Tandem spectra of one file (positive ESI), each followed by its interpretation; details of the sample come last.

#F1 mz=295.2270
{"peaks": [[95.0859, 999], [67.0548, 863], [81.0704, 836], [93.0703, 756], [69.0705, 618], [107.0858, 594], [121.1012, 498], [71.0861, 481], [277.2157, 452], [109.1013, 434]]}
Lipid FA 18:3;O (C18H30O3, [M+H]+), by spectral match. The places of the oxygens and of any double bond are not determined. Class: fatty acid. It comes off at 5.1 min.
Peaks: 121.1012: C9H13+; 109.1013: C8H13+; 107.0858: C8H11+; 95.0859: C7H11+; 93.0703: C7H9+; 81.0704: C6H9+; 71.0861: C5H11+; 69.0705: C5H9+; 67.0548: C5H7+

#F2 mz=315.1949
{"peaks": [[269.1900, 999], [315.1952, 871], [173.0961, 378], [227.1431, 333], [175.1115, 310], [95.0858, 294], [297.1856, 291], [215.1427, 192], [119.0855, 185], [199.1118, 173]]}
Not annotated. It comes off at 5.1 min.

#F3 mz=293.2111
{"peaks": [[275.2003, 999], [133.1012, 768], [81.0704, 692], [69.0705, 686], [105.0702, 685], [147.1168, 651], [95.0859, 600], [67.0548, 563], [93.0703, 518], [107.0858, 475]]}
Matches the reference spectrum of FA 18:2;O3: C18H32O5, ion [M+H-2H2O]+. Only the carbons, unsaturation and extra oxygens of the chain are known. Class: fatty acid. It comes off at 5.1 min.
Peaks: 275.2003: C18H27O2+; 147.1168: C11H15+; 133.1012: C10H13+; 107.0858: C8H11+; 105.0702: C8H9+; 95.0859: C7H11+; 93.0703: C7H9+; 81.0704: C6H9+; 69.0705: C5H9+; 67.0548: C5H7+

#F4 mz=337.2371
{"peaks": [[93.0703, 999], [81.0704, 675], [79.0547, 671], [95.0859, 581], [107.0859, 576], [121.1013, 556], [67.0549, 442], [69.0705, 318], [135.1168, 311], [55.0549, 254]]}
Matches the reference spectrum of Prostaglandin H1. Formula C20H34O5, ion [M+H-H2O]+, structure CCCCCC(O)C=CC1C2CC(OO2)C1CCCCCCC(=O)O. Isomers are not excluded. (Lipids and lipid-like molecules > Fatty Acyls). It comes off at 5.1 min.
Peaks: 135.1168: C10H15+; 121.1013: C9H13+; 107.0859: C8H11+; 95.0859: C7H11+; 93.0703: C7H9+; 81.0704: C6H9+; 79.0547: C6H7+; 69.0705: C5H9+; 67.0549: C5H7+; 55.0549: C4H7+

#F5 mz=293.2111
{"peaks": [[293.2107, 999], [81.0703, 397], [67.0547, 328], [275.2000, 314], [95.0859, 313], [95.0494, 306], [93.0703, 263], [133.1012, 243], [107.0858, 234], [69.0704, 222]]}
C18H32O5, seen as [M+H-2H2O]+: FA 18:2;O3. Only the carbons, unsaturation and extra oxygens of the chain are known. Belongs to fatty acid. It comes off at 5.2 min.
Peaks: 293.2107: C18H29O3+ precursor; 133.1012: C10H13+; 107.0858: C8H11+; 95.0859: C7H11+; 95.0494: C6H7O+; 93.0703: C7H9+; 81.0703: C6H9+; 69.0704: C5H9+; 67.0547: C5H7+

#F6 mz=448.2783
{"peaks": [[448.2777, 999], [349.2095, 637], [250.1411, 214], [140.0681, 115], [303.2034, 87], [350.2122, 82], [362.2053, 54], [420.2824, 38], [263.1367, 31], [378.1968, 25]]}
Not annotated. It comes off at 5.2 min.

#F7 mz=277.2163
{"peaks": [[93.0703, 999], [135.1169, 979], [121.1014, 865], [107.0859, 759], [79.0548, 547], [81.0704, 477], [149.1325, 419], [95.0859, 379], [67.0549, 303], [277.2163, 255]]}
C18H30O3, seen as [M+H-H2O]+: FA 18:3;O. The places of the oxygens and of any double bond are not determined. Class: fatty acid. It comes off at 5.2 min.
Peaks: 277.2163: C18H29O2+ precursor; 149.1325: C11H17+; 135.1169: C10H15+; 121.1014: C9H13+; 107.0859: C8H11+; 95.0859: C7H11+; 93.0703: C7H9+; 81.0704: C6H9+; 79.0548: C6H7+; 67.0549: C5H7+

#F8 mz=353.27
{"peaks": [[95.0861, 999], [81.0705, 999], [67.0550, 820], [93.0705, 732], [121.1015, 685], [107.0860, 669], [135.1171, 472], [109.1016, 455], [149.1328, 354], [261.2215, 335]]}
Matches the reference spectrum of MG 18:3: C21H36O4, ion [M+H]+. Compound class: monoacylglycerol. It comes off at 5.3 min.
Peaks: 261.2215: C18H29O+; 149.1328: C11H17+; 135.1171: C10H15+; 121.1015: C9H13+; 109.1016: C8H13+; 107.0860: C8H11+; 95.0861: C7H11+; 93.0705: C7H9+; 81.0705: C6H9+; 67.0550: C5H7+

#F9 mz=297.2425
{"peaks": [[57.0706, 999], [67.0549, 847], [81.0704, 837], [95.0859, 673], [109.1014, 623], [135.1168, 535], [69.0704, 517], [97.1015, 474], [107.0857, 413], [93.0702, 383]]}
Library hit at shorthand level: FA 18:2;O | C18H32O3 | [M+H]+. The places of the oxygens and of any double bond are not determined. Compound class: fatty acid. It comes off at 5.3 min.
Peaks: 135.1168: C10H15+; 109.1014: C8H13+; 107.0857: C8H11+; 97.1015: C7H13+; 95.0859: C7H11+; 93.0702: C7H9+; 81.0704: C6H9+; 69.0704: C5H9+; 67.0549: C5H7+; 57.0706: C4H9+

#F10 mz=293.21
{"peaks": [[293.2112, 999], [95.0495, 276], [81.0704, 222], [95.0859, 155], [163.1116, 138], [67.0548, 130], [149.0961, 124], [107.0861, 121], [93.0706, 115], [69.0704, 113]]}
[M+H-H2O]+ of FA 18:3;O2, C18H30O4; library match, given at the level the spectrum supports. Only the carbons, unsaturation and extra oxygens of the chain are known. Belongs to fatty acid. It comes off at 5.3 min.
Peaks: 293.2112: C18H29O3+ precursor; 163.1116: C11H15O+; 149.0961: C10H13O+; 107.0861: C8H11+; 95.0859: C7H11+; 95.0495: C6H7O+; 93.0706: C7H9+; 81.0704: C6H9+; 69.0704: C5H9+; 67.0548: C5H7+

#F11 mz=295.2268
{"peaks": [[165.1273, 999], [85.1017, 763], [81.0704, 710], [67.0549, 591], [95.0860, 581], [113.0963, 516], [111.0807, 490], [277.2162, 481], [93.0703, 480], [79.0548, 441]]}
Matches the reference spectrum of FA 18:3;O: C18H30O3, ion [M+H]+. Only the carbons, unsaturation and extra oxygens of the chain are known. (fatty acid). It comes off at 5.3 min.
Peaks: 277.2162: C18H29O2+; 165.1273: C11H17O+; 113.0963: C7H13O+; 95.0860: C7H11+; 93.0703: C7H9+; 85.1017: C6H13+; 81.0704: C6H9+; 79.0548: C6H7+; 67.0549: C5H7+

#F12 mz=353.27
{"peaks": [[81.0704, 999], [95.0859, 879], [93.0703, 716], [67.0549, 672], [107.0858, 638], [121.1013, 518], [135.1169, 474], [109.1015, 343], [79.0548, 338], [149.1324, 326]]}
C21H36O4, seen as [M+H]+: MG 18:3. (monoacylglycerol). It comes off at 5.4 min.
Peaks: 149.1324: C11H17+; 135.1169: C10H15+; 121.1013: C9H13+; 109.1015: C8H13+; 107.0858: C8H11+; 95.0859: C7H11+; 93.0703: C7H9+; 81.0704: C6H9+; 79.0548: C6H7+; 67.0549: C5H7+

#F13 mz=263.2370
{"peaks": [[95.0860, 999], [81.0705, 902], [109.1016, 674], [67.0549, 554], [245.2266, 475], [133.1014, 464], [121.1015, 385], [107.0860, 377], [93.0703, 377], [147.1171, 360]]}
C18H32O2, seen as [M+H-H2O]+: FA 18:2. (fatty acid). It comes off at 5.4 min.
Peaks: 147.1171: C11H15+; 133.1014: C10H13+; 121.1015: C9H13+; 109.1016: C8H13+; 107.0860: C8H11+; 95.0860: C7H11+; 93.0703: C7H9+; 81.0705: C6H9+; 67.0549: C5H7+

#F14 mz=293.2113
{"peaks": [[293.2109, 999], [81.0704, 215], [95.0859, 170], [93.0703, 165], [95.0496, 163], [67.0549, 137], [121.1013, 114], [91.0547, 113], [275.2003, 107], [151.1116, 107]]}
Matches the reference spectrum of FA 18:3;O2: C18H30O4, ion [M+H-H2O]+. Class: fatty acid. It comes off at 5.4 min.
Peaks: 293.2109: C18H29O3+ precursor; 275.2003: C18H27O2+; 151.1116: C10H15O+; 121.1013: C9H13+; 95.0859: C7H11+; 95.0496: C6H7O+; 93.0703: C7H9+; 91.0547: C7H7+; 81.0704: C6H9+; 67.0549: C5H7+

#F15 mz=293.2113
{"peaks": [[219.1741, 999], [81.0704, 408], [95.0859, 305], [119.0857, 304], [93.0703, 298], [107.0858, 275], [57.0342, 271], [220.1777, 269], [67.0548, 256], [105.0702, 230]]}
No confident match or formula. It comes off at 5.5 min.

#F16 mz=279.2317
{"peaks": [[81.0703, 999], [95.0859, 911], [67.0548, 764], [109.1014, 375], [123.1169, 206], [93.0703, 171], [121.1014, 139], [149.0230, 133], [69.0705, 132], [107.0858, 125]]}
C18H32O3, seen as [M+H-H2O]+: FA 18:2;O. Belongs to fatty acid. It comes off at 5.5 min.
Peaks: 123.1169: C9H15+; 121.1014: C9H13+; 109.1014: C8H13+; 107.0858: C8H11+; 95.0859: C7H11+; 93.0703: C7H9+; 81.0703: C6H9+; 69.0705: C5H9+; 67.0548: C5H7+

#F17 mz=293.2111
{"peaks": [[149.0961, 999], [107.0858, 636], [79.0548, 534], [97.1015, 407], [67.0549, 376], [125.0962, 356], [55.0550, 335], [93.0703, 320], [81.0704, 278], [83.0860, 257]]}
[M+H]+ of FA 18:4;O, C18H28O3; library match, given at the level the spectrum supports. The places of the oxygens and of any double bond are not determined. Class: fatty acid. It comes off at 5.5 min.
Peaks: 149.0961: C10H13O+; 125.0962: C8H13O+; 107.0858: C8H11+; 97.1015: C7H13+; 93.0703: C7H9+; 83.0860: C6H11+; 81.0704: C6H9+; 79.0548: C6H7+; 67.0549: C5H7+; 55.0550: C4H7+

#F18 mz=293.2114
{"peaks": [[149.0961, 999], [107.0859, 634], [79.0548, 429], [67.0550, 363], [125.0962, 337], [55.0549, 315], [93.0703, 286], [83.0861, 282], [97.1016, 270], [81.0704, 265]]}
FA 18:3;O2, C18H30O4, [M+H-H2O]+ (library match). The places of the oxygens and of any double bond are not determined. (fatty acid). It comes off at 5.6 min.
Peaks: 149.0961: C10H13O+; 125.0962: C8H13O+; 107.0859: C8H11+; 97.1016: C7H13+; 93.0703: C7H9+; 83.0861: C6H11+; 81.0704: C6H9+; 79.0548: C6H7+; 67.0550: C5H7+; 55.0549: C4H7+

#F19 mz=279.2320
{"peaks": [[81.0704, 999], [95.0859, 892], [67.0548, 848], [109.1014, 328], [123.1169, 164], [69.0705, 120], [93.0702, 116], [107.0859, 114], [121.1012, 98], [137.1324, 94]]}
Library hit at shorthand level: FA 18:3 | C18H30O2 | [M+H]+. Double-bond position and branching are not determined. (fatty acid). It comes off at 5.6 min.
Peaks: 137.1324: C10H17+; 123.1169: C9H15+; 121.1012: C9H13+; 109.1014: C8H13+; 107.0859: C8H11+; 95.0859: C7H11+; 93.0702: C7H9+; 81.0704: C6H9+; 69.0705: C5H9+; 67.0548: C5H7+

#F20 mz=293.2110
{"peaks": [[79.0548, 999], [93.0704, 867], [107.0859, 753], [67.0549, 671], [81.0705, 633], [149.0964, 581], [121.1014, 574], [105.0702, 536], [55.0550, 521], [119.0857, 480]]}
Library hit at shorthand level: FA 18:3;O2 | C18H30O4 | [M+H-H2O]+. Only the carbons, unsaturation and extra oxygens of the chain are known. Belongs to fatty acid. It comes off at 5.6 min.
Peaks: 149.0964: C10H13O+; 121.1014: C9H13+; 119.0857: C9H11+; 107.0859: C8H11+; 105.0702: C8H9+; 93.0704: C7H9+; 81.0705: C6H9+; 79.0548: C6H7+; 67.0549: C5H7+; 55.0550: C4H7+

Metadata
Sample origin: Euphorbiaceae
MS platform: Q-Exactive Plus
Preparation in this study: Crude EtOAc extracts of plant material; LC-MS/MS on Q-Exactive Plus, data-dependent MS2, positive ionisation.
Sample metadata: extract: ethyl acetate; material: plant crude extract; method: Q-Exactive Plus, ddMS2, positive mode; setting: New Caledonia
Data set: New Caledonian Euphorbiaceae part2
